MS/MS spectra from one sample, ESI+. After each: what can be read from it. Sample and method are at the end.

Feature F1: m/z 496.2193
mz 133.0498; ab 100; ion C5H9O4+ | mz 91.0548; ab 91; ion C7H7+ | mz 85.0290; ab 81; ion C4H5O2+ | mz 145.0496; ab 76; ion C6H9O4+ |
mz 115.0393; ab 69; ion C5H7O3+ | mz 185.0962; ab 66; ion C13H13O+ | mz 97.0289; ab 52; ion C5H5O2+ | mz 73.0291; ab 45; ion C3H5O2+ |
mz 127.0393; ab 41; ion C6H7O3+ | mz 150.0762; ab 23; ion C5H12NO4+
Annotation?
The ion is C24H34NO10+. Elutes at 322 s.

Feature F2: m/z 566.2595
mz 331.1539; ab 100; ion C19H23O5+ | mz 287.1271; ab 32; ion C17H19O4+ | mz 313.1439; ab 26; ion C19H21O4+ | mz 151.0753; ab 15; ion C9H11O2+ |
mz 189.0905; ab 8; ion C12H13O2+ | mz 175.1483; ab 7; ion C13H19+ | mz 331.1938; ab 5 | mz 285.1120; ab 4; ion C17H17O4+ |
mz 137.0594; ab 4 | mz 82.9225; ab 3
Best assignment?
Likely formula C28H36O11 ([M+NH4]+, ion C28H40NO11+). Elutes at 263 s.
Chance of each structure for C28H36O11 [M+NH4]+: 0.11 COc1cc(C2Oc3c(OC)cc(CCCO)cc3C2COC2OC(C)C(O)C(OC(C)=O)C2O)ccc1O (in silico); 0.89 none of these

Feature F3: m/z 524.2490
mz 331.1540; ab 100; ion C19H23O5+ | mz 287.1277; ab 41; ion C17H19O4+ | mz 313.1434; ab 40; ion C19H21O4+ | mz 151.0754; ab 29; ion C9H11O2+ |
mz 85.0289; ab 20; ion C4H5O2+ | mz 129.0549; ab 15; ion C6H9O3+ | mz 137.0598; ab 14; ion C8H9O2+ | mz 71.0499; ab 11; ion C4H7O+ |
mz 189.0910; ab 10 | mz 177.0911; ab 9; ion C11H13O2+
What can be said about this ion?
[M+NH4]+ of C26H34O10. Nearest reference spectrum Icariside E4, c1(CCCO)cc(OC)c2c(c1)C(CO)C(c1ccc(OC3OC(C)C(O)C(O)C3O)c(OC)c1)O2; the fit is partial, so an isomer is as likely. Elutes at 287 s.

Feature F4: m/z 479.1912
mz 163.0753; ab 100; ion C10H11O2+ | mz 131.0493; ab 44; ion C9H7O+ | mz 193.0859; ab 42; ion C11H13O3+ | mz 137.0598; ab 28; ion C8H9O2+ |
mz 175.0754; ab 21; ion C11H11O2+ | mz 317.1383; ab 15; ion C18H21O5+ | mz 147.0439; ab 12; ion C9H7O2+ | mz 151.0755; ab 10; ion C9H11O2+ |
mz 299.1276; ab 9; ion C18H19O4+ | mz 162.0674; ab 8
Annotation?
The ion is C24H31O10+. Elutes at 237 s.

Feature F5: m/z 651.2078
mz 139.0392; ab 100; ion C7H7O3+ | mz 193.0861; ab 92; ion C11H13O3+ | mz 361.1285; ab 67; ion C19H21O7+ | mz 181.0496; ab 31; ion C9H9O4+ |
mz 319.0820; ab 28; ion C16H15O7+ | mz 307.0808; ab 17; ion C15H15O7+ | mz 205.0862; ab 17; ion C12H13O3+ | mz 291.0849; ab 15 |
mz 163.0387; ab 14; ion C9H7O3+ | mz 151.0389; ab 13; ion C8H7O3+
Annotation?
Likely formula C34H34O13 ([M+H]+, ion C34H35O13+). Elutes at 316 s.

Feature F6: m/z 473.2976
mz 243.1340; ab 100; ion C11H19N2O4+ | mz 231.1704; ab 49; ion C11H23N2O3+ | mz 215.1392; ab 36; ion C10H19N2O3+ | mz 86.0970; ab 33; ion C5H12N+ |
mz 72.0815; ab 29; ion C4H10N+ | mz 311.1827; ab 24; ion C12H27N2O7+ | mz 342.2019; ab 15; ion C16H28N3O5+ | mz 132.1020; ab 10; ion C6H14NO2+ |
mz 249.1829; ab 6 | mz 229.1177; ab 5; ion C10H17N2O4+
Identity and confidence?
Likely formula C22H40N4O7 ([M+H]+, ion C22H41N4O7+). Elutes at 257 s.

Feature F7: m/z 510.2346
mz 163.0754; ab 100; ion C10H11O2+ | mz 85.0290; ab 80; ion C4H5O2+ | mz 129.0548; ab 53; ion C6H9O3+ | mz 71.0499; ab 47; ion C4H7O+ |
mz 131.0493; ab 29; ion C9H7O+ | mz 193.0861; ab 28; ion C11H13O3+ | mz 137.0598; ab 19; ion C8H9O2+ | mz 147.0652; ab 17; ion C6H11O4+ |
mz 317.1388; ab 14; ion C18H21O5+ | mz 164.0919; ab 12; ion C6H14NO4+
Annotation?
Likely formula C25H32O10 ([M+NH4]+, ion C25H36NO10+). Elutes at 317 s.
Chance of each structure for C25H32O10 [M+NH4]+: 0.16 Massonianoside B, COc1cc(C2Oc3c(O)cc(CCCO)cc3C2CO)ccc1OC1OC(C)C(O)C(O)C1O; 0.05 COc1cc(C2Oc3cc(CCCO)ccc3OC2COC2OC(C)C(O)C(O)C2O)ccc1O; 0.79 none of these

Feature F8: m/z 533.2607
mz 191.1432; ab 100; ion C13H19O+ | mz 85.0290; ab 57; ion C4H5O2+ | mz 145.0496; ab 53; ion C6H9O4+ | mz 533.2560; ab 46; ion precursor |
mz 127.0393; ab 29; ion C6H7O3+ | mz 165.1275; ab 21; ion C11H17O+ | mz 487.1858; ab 20 | mz 97.0288; ab 18; ion C5H5O2+ |
mz 193.1592; ab 18; ion C13H21O+ | mz 209.1543; ab 17; ion C13H21O2+
Annotation?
The ion is C25H41O12+. Elutes at 321 s.

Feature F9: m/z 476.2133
mz 73.0291; ab 100; ion C3H5O2+ | mz 165.0911; ab 99 | mz 133.0497; ab 96; ion C5H9O4+ | mz 85.0290; ab 95; ion C4H5O2+ |
mz 145.0496; ab 88; ion C6H9O4+ | mz 97.0289; ab 71; ion C5H5O2+ | mz 115.0393; ab 68; ion C5H7O3+ | mz 127.0392; ab 51; ion C6H7O3+ |
mz 163.0603; ab 18; ion C6H11O5+ | mz 69.0342; ab 17; ion C4H5O+
Best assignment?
Level 3: related to the [M+NH4]+ ion of Glucopyranoside, 2-phenylethyl 2-O-beta-D-xylopyranosyl-, OCC1OC(OCCc2ccccc2)C(OC2OCC(O)C(O)C2O)C(O)C1O, with +C2H2O (+42.0106 Da). (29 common, 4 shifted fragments) Likely C21H30O11, observed as [M+NH4]+. The scaffold is a hypothesis. Elutes at 284 s.

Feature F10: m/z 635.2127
mz 193.0861; ab 100; ion C11H13O3+ | mz 345.1334; ab 95; ion C19H21O6+ | mz 303.0865; ab 34; ion C16H15O6+ | mz 123.0444; ab 33; ion C7H7O2+ |
mz 165.0548; ab 33; ion C9H9O3+ | mz 139.0392; ab 15; ion C7H7O3+ | mz 147.0442; ab 11; ion C9H7O2+ | mz 223.0964; ab 11; ion C12H15O4+ |
mz 291.0860; ab 10; ion C15H15O6+ | mz 151.0391; ab 6; ion C8H7O3+
Which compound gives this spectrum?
Likely formula C34H34O12 ([M+H]+, ion C34H35O12+). Likely class: Flavonoids. Elutes at 357 s.

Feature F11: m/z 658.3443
mz 149.0962; ab 100; ion C10H13O+ | mz 317.2111; ab 61; ion C20H29O3+ | mz 271.2059; ab 22; ion C19H27O+ | mz 85.0290; ab 15; ion C4H5O2+ |
mz 145.0496; ab 13; ion C6H9O4+ | mz 189.1274; ab 11; ion C13H17O+ | mz 127.0391; ab 8; ion C6H7O3+ | mz 180.0867; ab 6; ion C6H14NO5+ |
mz 97.0289; ab 5; ion C5H5O2+
Which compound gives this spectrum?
Likely formula C32H48O13 ([M+NH4]+, ion C32H52NO13+). Elutes at 297 s.

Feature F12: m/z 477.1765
mz 297.1124; ab 100; ion C18H17O4+ | mz 265.0862; ab 44; ion C17H13O3+ | mz 285.1122; ab 15; ion C17H17O4+
What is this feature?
The ion is C24H29O10+. Elutes at 364 s.

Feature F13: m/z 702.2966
mz 331.1540; ab 100; ion C19H23O5+ | mz 313.1434; ab 27; ion C19H21O4+ | mz 287.1275; ab 26; ion C17H19O4+ | mz 151.0755; ab 19; ion C9H11O2+ |
mz 189.0911; ab 8; ion C12H13O2+ | mz 85.0291; ab 5; ion C4H5O2+ | mz 285.1121; ab 5; ion C17H17O4+ | mz 343.1539; ab 4; ion C20H23O5+ |
mz 137.0601; ab 4; ion C8H9O2+ | mz 145.0497; ab 4
Best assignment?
Likely formula C32H44O16 ([M+NH4]+, ion C32H48NO16+). Elutes at 263 s.

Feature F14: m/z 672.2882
mz 163.0754; ab 100; ion C10H11O2+ | mz 85.0290; ab 34; ion C4H5O2+ | mz 193.0856; ab 30; ion C11H13O3+ | mz 131.0492; ab 20; ion C9H7O+ |
mz 129.0548; ab 18; ion C6H9O3+ | mz 317.1386; ab 15; ion C18H21O5+ | mz 71.0499; ab 14; ion C4H7O+ | mz 137.0598; ab 14; ion C8H9O2+ |
mz 111.0442; ab 12; ion C6H7O2+ | mz 147.0659; ab 10; ion C6H11O4+
What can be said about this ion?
Likely formula C31H42O15 ([M+NH4]+, ion C31H46NO15+). Elutes at 281 s.

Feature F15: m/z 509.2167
mz 207.1017; ab 100; ion C12H15O3+ | mz 189.0912; ab 55; ion C12H13O2+ | mz 137.0598; ab 44; ion C8H9O2+ | mz 161.0598; ab 27; ion C10H9O2+ |
mz 151.0756; ab 9; ion C9H11O2+ | mz 297.1125; ab 8; ion C18H17O4+ | mz 195.1024; ab 8; ion C11H15O3+ | mz 175.0760; ab 6; ion C11H11O2+ |
mz 285.1118; ab 5; ion C17H17O4+ | mz 311.1279; ab 4; ion C19H19O4+
What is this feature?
The ion is C29H33O8+. Elutes at 265 s.

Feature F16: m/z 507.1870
mz 315.1227; ab 100; ion C18H19O5+ | mz 85.0291; ab 34; ion C4H5O2+ | mz 297.1118; ab 14; ion C18H17O4+ | mz 127.0390; ab 13; ion C6H7O3+ |
mz 145.0498; ab 11; ion C6H9O4+ | mz 269.0810; ab 10; ion C16H13O4+ | mz 97.0291; ab 7; ion C5H5O2+ | mz 191.0705; ab 6; ion C11H11O3+ |
mz 137.0598; ab 6; ion C8H9O2+ | mz 287.1287; ab 5; ion C17H19O4+
Annotation?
The ion is C25H31O11+. Likely class: 2-arylbenzofuran flavonoids. Elutes at 341 s.

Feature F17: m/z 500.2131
mz 107.0496; ab 100; ion C7H7O+ | mz 245.0810; ab 56; ion C14H13O4+ | mz 157.0498; ab 50; ion C7H9O4+ | mz 139.0392; ab 42; ion C7H7O3+ |
mz 165.0912; ab 35; ion C10H13O2+ | mz 85.0290; ab 8; ion C4H5O2+ | mz 227.0704; ab 8; ion C14H11O3+ | mz 285.1124; ab 7 |
mz 145.0498; ab 5; ion C6H9O4+ | mz 319.0449; ab 4
Identity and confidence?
Likely formula C23H30O11 ([M+NH4]+, ion C23H34NO11+). Elutes at 253 s.

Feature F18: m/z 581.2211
mz 581.2206; ab 100; ion precursor | mz 419.1677; ab 79; ion C20H28NaO8+ | mz 375.1779; ab 65; ion C19H28NaO6+ | mz 263.1254; ab 8; ion C13H20NaO4+
Which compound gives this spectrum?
The ion is C26H38NaO13+. Elutes at 255 s.

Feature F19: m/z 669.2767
mz 163.0754; ab 100; ion C10H11O2+ | mz 137.0599; ab 24; ion C8H9O2+ | mz 177.0912; ab 17; ion C11H13O2+ | mz 85.0291; ab 14; ion C4H5O2+ |
mz 221.1162; ab 9 | mz 131.0495; ab 9; ion C9H7O+ | mz 71.0499; ab 7; ion C4H7O+ | mz 181.0859; ab 7; ion C10H13O3+ |
mz 307.1021; ab 6; ion C12H19O9+ | mz 129.0543; ab 4; ion C6H9O3+
Annotation?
The ion is C32H45O15+. Elutes at 329 s.

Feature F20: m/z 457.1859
mz 297.1123; ab 100; ion C18H17O4+ | mz 285.1123; ab 44; ion C17H17O4+ | mz 137.0598; ab 43; ion C8H9O2+ | mz 161.0598; ab 37; ion C10H9O2+ |
mz 163.0753; ab 35; ion C10H11O2+ | mz 111.0444; ab 32; ion C6H7O2+ | mz 315.1227; ab 32; ion C18H19O5+ | mz 323.1279; ab 27; ion C20H19O4+ |
mz 217.0861; ab 19; ion C13H13O3+ | mz 311.1281; ab 19; ion C19H19O4+
What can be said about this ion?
The ion is C25H29O8+. Elutes at 245 s.

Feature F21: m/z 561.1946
mz 561.1943; ab 100; ion precursor | mz 366.1286; ab 23; ion C16H23NaO8+• | mz 531.1843; ab 16; ion C25H32NaO11+ | mz 337.1258; ab 2; ion C15H22NaO7+ |
mz 365.1210; ab 2; ion C16H22NaO8+ | mz 159.0418; ab 2; ion C8H8NaO2+ | mz 367.1353; ab 1; ion C16H24NaO8+ | mz 351.1049; ab 1 |
mz 543.1853; ab 1 | mz 513.1729; ab 1
What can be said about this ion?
Likely formula C26H34O12 ([M+Na]+, ion C26H34NaO12+). Elutes at 268 s.
Chance of each structure for C26H34O12 [M+Na]+: 0.14 COc1cc(C(=O)C(CO)Oc2ccc(CCCOC3OC(CO)C(O)C(O)C3O)cc2OC)ccc1O (in silico); 0.86 none of these

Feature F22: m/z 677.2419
mz 677.2409; ab 100; ion precursor | mz 335.1098; ab 63; ion C15H20NaO7+ | mz 365.1213; ab 12; ion C16H22NaO8+ | mz 185.0574; ab 4; ion C10H10NaO2+ |
mz 331.1444; ab 3 | mz 234.1679; ab 3 | mz 50.9480; ab 3 | mz 80.9445; ab 3 |
mz 94.9915; ab 3 | mz 69.8936; ab 3
What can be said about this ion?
The ion is C31H42NaO15+. Elutes at 281 s.

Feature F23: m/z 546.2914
mz 175.1482; ab 100; ion C13H19+ | mz 193.1588; ab 30; ion C13H21O+ | mz 211.1692; ab 10; ion C13H23O2+ | mz 177.1639; ab 9; ion C13H21+ |
mz 349.2010; ab 6; ion C20H29O5+ | mz 133.1013; ab 4; ion C10H13+ | mz 157.0496; ab 3 | mz 139.0392; ab 3
Which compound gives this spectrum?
Likely formula C26H40O11 ([M+NH4]+, ion C26H44NO11+). Elutes at 301 s.

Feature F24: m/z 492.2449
mz 85.0290; ab 100; ion C4H5O2+ | mz 129.0548; ab 96; ion C6H9O3+ | mz 71.0499; ab 43; ion C4H7O+ | mz 147.0653; ab 37; ion C6H11O4+ |
mz 167.1068; ab 23; ion C10H15O2+ | mz 149.0963; ab 13; ion C10H13O+ | mz 111.0445; ab 10; ion C6H7O2+ | mz 83.0498; ab 9; ion C5H7O+ |
mz 164.0921; ab 7; ion C6H14NO4+ | mz 295.1554; ab 7; ion C16H23O5+
What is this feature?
Likely formula C22H34O11 ([M+NH4]+, ion C22H38NO11+). Likely class: Organooxygen compounds. Elutes at 303 s.

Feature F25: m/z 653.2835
mz 414.1665; ab 100 | mz 277.0823; ab 78 | mz 498.1861; ab 55 | mz 635.2707; ab 42; ion C36H38F3N2O5+ |
mz 436.1887; ab 10; ion C27H25F3NO+ | mz 573.2720; ab 9; ion C35H36F3N2O2+ | mz 406.1762; ab 8 | mz 305.1176; ab 7 |
mz 605.2617; ab 6; ion C35H36F3N2O4+ | mz 223.8623; ab 6
Annotation?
Precursor ion composition C36H40F3N2O6+; no structure assigned. Elutes at 335 s.

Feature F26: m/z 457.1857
mz 297.1123; ab 100; ion C18H17O4+ | mz 137.0598; ab 47; ion C8H9O2+ | mz 285.1122; ab 39; ion C17H17O4+ | mz 163.0754; ab 38; ion C10H11O2+ |
mz 161.0598; ab 35; ion C10H9O2+ | mz 111.0444; ab 31; ion C6H7O2+ | mz 315.1227; ab 27; ion C18H19O5+ | mz 323.1278; ab 23; ion C20H19O4+ |
mz 311.1280; ab 19; ion C19H19O4+ | mz 131.0492; ab 19; ion C9H7O+
Which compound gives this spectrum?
The ion is C25H29O8+. Elutes at 271 s.

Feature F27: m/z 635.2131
mz 193.0861; ab 100; ion C11H13O3+ | mz 345.1334; ab 91; ion C19H21O6+ | mz 139.0391; ab 40; ion C7H7O3+ | mz 291.0862; ab 37; ion C15H15O6+ |
mz 165.0548; ab 35; ion C9H9O3+ | mz 123.0443; ab 34; ion C7H7O2+ | mz 303.0865; ab 31; ion C16H15O6+ | mz 147.0443; ab 12; ion C9H7O2+ |
mz 223.0965; ab 10; ion C12H15O4+ | mz 205.0862; ab 8; ion C12H13O3+
Identity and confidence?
Likely formula C34H34O12 ([M+H]+, ion C34H35O12+). Elutes at 332 s.

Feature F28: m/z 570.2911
mz 137.0598; ab 100; ion C8H9O2+ | mz 207.1018; ab 98; ion C12H15O3+ | mz 191.0703; ab 95; ion C11H11O3+ | mz 331.1541; ab 68; ion C19H23O5+ |
mz 295.1176; ab 65; ion C15H19O6+ | mz 85.0291; ab 64; ion C4H5O2+ | mz 163.0755; ab 62; ion C10H11O2+ | mz 217.0860; ab 61; ion C13H13O3+ |
mz 233.0811; ab 61; ion C13H13O4+ | mz 307.1174; ab 52; ion C16H19O6+
What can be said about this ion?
Likely formula C28H40O11 ([M+NH4]+, ion C28H44NO11+). Elutes at 275 s.

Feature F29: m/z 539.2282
mz 163.0754; ab 100; ion C10H11O2+ | mz 137.0596; ab 62; ion C8H9O2+ | mz 341.1385; ab 56; ion C20H21O5+ | mz 181.0859; ab 39; ion C10H13O3+ |
mz 204.0782; ab 36; ion C12H12O3+• | mz 342.1425; ab 28 | mz 335.0652; ab 21 | mz 217.0868; ab 17; ion C13H13O3+ |
mz 203.0705; ab 15; ion C12H11O3+ | mz 360.1518; ab 15; ion C27H20O+•
What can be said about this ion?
The ion is C30H35O9+. Elutes at 297 s.

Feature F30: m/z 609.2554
mz 137.0598; ab 100; ion C8H9O2+ | mz 85.0290; ab 78; ion C4H5O2+ | mz 329.1391; ab 55; ion C19H21O5+ | mz 317.1394; ab 55; ion C18H21O5+ |
mz 129.0549; ab 39; ion C6H9O3+ | mz 363.1199; ab 33 | mz 354.1148; ab 32 | mz 353.1387; ab 32; ion C21H21O5+ |
mz 151.0753; ab 31; ion C9H11O2+ | mz 409.1650; ab 30
What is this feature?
The ion is C30H41O13+. Elutes at 250 s.

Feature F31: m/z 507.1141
mz 303.0500; ab 100; ion C15H11O7+ | mz 187.0603; ab 12; ion C8H11O5+ | mz 109.0288; ab 10; ion C6H5O2+ | mz 127.0392; ab 9; ion C6H7O3+ |
mz 81.0342; ab 4; ion C5H5O+ | mz 69.0342; ab 4
What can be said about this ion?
C23H22O13, seen as [M+H]+. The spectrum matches Quercetin-3-O-glucosyl-6''-acetate, CC(=O)OCC1OC(Oc2c(-c3ccc(O)c(O)c3)oc3cc(O)cc(O)c3c2=O)C(O)C(O)C1O (MSI level 2). Stereochemistry is not determined. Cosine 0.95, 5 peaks. Elutes at 292 s.

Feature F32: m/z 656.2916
mz 317.1386; ab 100; ion C18H21O5+ | mz 85.0290; ab 66; ion C4H5O2+ | mz 129.0549; ab 45; ion C6H9O3+ | mz 71.0499; ab 37; ion C4H7O+ |
mz 137.0598; ab 32; ion C8H9O2+ | mz 163.0754; ab 25; ion C10H11O2+ | mz 329.1394; ab 21; ion C19H21O5+ | mz 147.0650; ab 20; ion C6H11O4+ |
mz 299.1272; ab 16; ion C18H19O4+ | mz 151.0756; ab 16; ion C9H11O2+
Identity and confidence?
Likely formula C31H42O14 ([M+NH4]+, ion C31H46NO14+). Elutes at 251 s.

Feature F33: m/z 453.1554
mz 303.0864; ab 100; ion C16H15O6+ | mz 301.1072; ab 62; ion C17H17O5+ | mz 151.0391; ab 13; ion C8H7O3+ | mz 151.0755; ab 12; ion C9H11O2+ |
mz 123.0441; ab 10; ion C7H7O2+ | mz 137.0598; ab 10; ion C8H9O2+ | mz 285.0762; ab 9; ion C16H13O5+ | mz 193.0495; ab 7; ion C10H9O4+ |
mz 177.0550; ab 7; ion C10H9O3+ | mz 163.0755; ab 4; ion C10H11O2+
Annotation?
Likely formula C25H24O8 ([M+H]+, ion C25H25O8+). Elutes at 336 s.

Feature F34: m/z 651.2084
mz 193.0860; ab 100; ion C11H13O3+ | mz 345.1337; ab 49; ion C19H21O6+ | mz 139.0390; ab 46; ion C7H7O3+ | mz 361.1286; ab 35; ion C19H21O7+ |
mz 181.0496; ab 20; ion C9H9O4+ | mz 165.0548; ab 18; ion C9H9O3+ | mz 303.0863; ab 18; ion C16H15O6+ | mz 319.0818; ab 15; ion C16H15O7+ |
mz 123.0443; ab 15; ion C7H7O2+ | mz 205.0862; ab 11; ion C12H13O3+
Best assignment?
Likely formula C34H34O13 ([M+H]+, ion C34H35O13+). Elutes at 341 s.

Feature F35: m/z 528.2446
mz 207.1017; ab 100; ion C12H15O3+ | mz 331.1541; ab 73; ion C19H23O5+ | mz 287.1278; ab 46; ion C17H19O4+ | mz 313.1436; ab 42 |
mz 137.0598; ab 37; ion C8H9O2+ | mz 151.0755; ab 34; ion C9H11O2+ | mz 189.0911; ab 32; ion C12H13O2+ | mz 163.0755; ab 30; ion C10H11O2+ |
mz 161.0597; ab 21; ion C10H9O2+ | mz 181.0860; ab 15; ion C10H13O3+
Which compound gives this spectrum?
Likely formula C25H34O11 ([M+NH4]+, ion C25H38NO11+). Elutes at 242 s.

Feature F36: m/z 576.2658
mz 223.1330; ab 100; ion C13H19O3+ | mz 195.1381; ab 92; ion C12H19O2+ | mz 177.1275; ab 63; ion C12H17O+ | mz 159.1170; ab 55; ion C12H15+ |
mz 241.1434; ab 40; ion C13H21O4+ | mz 157.0497; ab 37; ion C7H9O4+ | mz 139.0391; ab 26; ion C7H7O3+ | mz 119.0858; ab 23; ion C9H11+ |
mz 205.1224; ab 20; ion C13H17O2+ | mz 379.1754; ab 9; ion C20H27O7+
Best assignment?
Likely formula C26H38O13 ([M+NH4]+, ion C26H42NO13+). Elutes at 255 s.

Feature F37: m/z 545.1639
mz 545.1636; ab 100; ion precursor | mz 317.0845; ab 22; ion C11H18NaO9+ | mz 413.1213; ab 2; ion C20H22NaO8+ | mz 229.0683; ab 1; ion C8H14NaO6+ |
mz 251.0659; ab 1 | mz 185.0415; ab 1
Annotation?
Likely formula C25H30O12 ([M+Na]+, ion C25H30NaO12+). Elutes at 320 s.

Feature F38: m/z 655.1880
mz 331.0814; ab 100; ion C17H15O7+ | mz 493.1346; ab 45; ion C23H25O12+ | mz 655.1880; ab 14; ion precursor
Best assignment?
The ion is C29H35O17+. Elutes at 307 s.

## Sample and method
Source: Pinus banksiana
Instrument: Orbitrap Fusion
Sample: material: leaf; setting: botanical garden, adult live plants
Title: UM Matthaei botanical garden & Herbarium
Keywords: Plant peptides
MassIVE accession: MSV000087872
